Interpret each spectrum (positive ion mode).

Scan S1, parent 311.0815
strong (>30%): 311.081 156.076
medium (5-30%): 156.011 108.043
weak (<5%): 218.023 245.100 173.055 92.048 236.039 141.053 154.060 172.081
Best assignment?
Level 3: C12H14N4O4S | [M+H]+ | Sulfadimethoxine or isomer | COc1cc(NS(=O)(=O)c2ccc(N)cc2)nc(OC)n1 Could also be Sulfadoxine (COc1ncnc(NS(=O)(=O)c2ccc(N)cc2)c1OC). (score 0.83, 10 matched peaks). tR 2.9 min.
Annotated peaks: 311.081 C12H15N4O4S+ (precursor) | 218.023 C6H8N3O4S+ (C6H7N lost) | 173.055 C6H9N2O4+ | 156.076 C6H10N3O2+ | 156.011 C6H6NO2S+ | 154.060 C6H8N3O2+ | 108.043 C6H6NO+

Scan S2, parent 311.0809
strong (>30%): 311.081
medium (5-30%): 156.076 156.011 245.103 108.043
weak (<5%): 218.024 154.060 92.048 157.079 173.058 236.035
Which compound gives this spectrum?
Putatively Sulfadimethoxine (C12H14N4O4S, [M+H]+): COc1cc(NS(=O)(=O)c2ccc(N)cc2)nc(OC)n1 Could also be Sulfadoxine (COc1ncnc(NS(=O)(=O)c2ccc(N)cc2)c1OC). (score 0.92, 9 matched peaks). tR 2.8 min.
Annotated peaks: 311.081 C12H15N4O4S+ (precursor) | 245.103 C12H13N4O2+ (H2O2S lost) | 218.024 C9H6N4OS+• | 156.076 C6H10N3O2+ | 156.011 C6H6NO2S+ | 154.060 C6H8N3O2+ | 108.043 C6H6NO+ | 92.048 C6H6N+

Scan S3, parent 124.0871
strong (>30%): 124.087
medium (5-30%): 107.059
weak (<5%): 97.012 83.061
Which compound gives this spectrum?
Likely formula C6H9N3 ([M+H]+, ion C6H10N3+). tR 9.9 min.
Structure candidates for C6H9N3 [M+H]+, most likely first: benzene-1,3,5-triamine, Nc1cc(N)cc(N)c1, p=0.29 | 2-amino-4,6-dimethylpyrimidine, Cc1cc(C)nc(N)n1, p=0.09 | benzene-1,2,4-triamine, Nc1ccc(N)c(N)c1, p=0.04 | 3-imino-2-methylbutanimidoyl cyanide, CC(=N)C(C)C(=N)C#N, p=0.03 | none of these, p=0.55
Annotated peaks: 124.087 C6H10N3+ (precursor) | 107.059 C6H7N2+ (NH3 lost) | 83.061 C4H7N2+ (C2H3N lost)

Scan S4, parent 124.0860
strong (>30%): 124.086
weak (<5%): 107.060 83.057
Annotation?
Ion formula C6H10N3+; adduct and structure open. Likely class: Diazines. tR 8.1 min.
Annotated peaks: 124.086 C6H10N3+ (precursor) | 107.060 C6H7N2+ (NH3 lost)

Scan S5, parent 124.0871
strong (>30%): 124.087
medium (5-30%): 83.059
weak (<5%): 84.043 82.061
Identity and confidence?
Ion formula C6H10N3+; adduct and structure open. tR 9.5 min.
Annotated peaks: 124.087 C6H10N3+ (precursor) | 83.059 C4H7N2+ (C2H3N lost)

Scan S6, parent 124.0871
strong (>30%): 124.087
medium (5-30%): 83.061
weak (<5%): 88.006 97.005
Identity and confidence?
Ion formula C6H10N3+; adduct and structure open. tR 9.3 min.
Annotated peaks: 124.087 C6H10N3+ (precursor) | 83.061 C4H7N2+ (C2H3N lost)

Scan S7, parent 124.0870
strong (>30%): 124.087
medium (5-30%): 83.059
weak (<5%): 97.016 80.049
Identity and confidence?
Ion formula C6H10N3+; adduct and structure open. tR 9.7 min.
Annotated peaks: 124.087 C6H10N3+ (precursor) | 83.059 C4H7N2+ (C2H3N lost) | 80.049 C5H6N+ (CH4N2 lost)

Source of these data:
Mass spectrometer: maXis
Run details: run type: blank; method: reverse phase C18, ESI positive, maXis II
Study: twin study
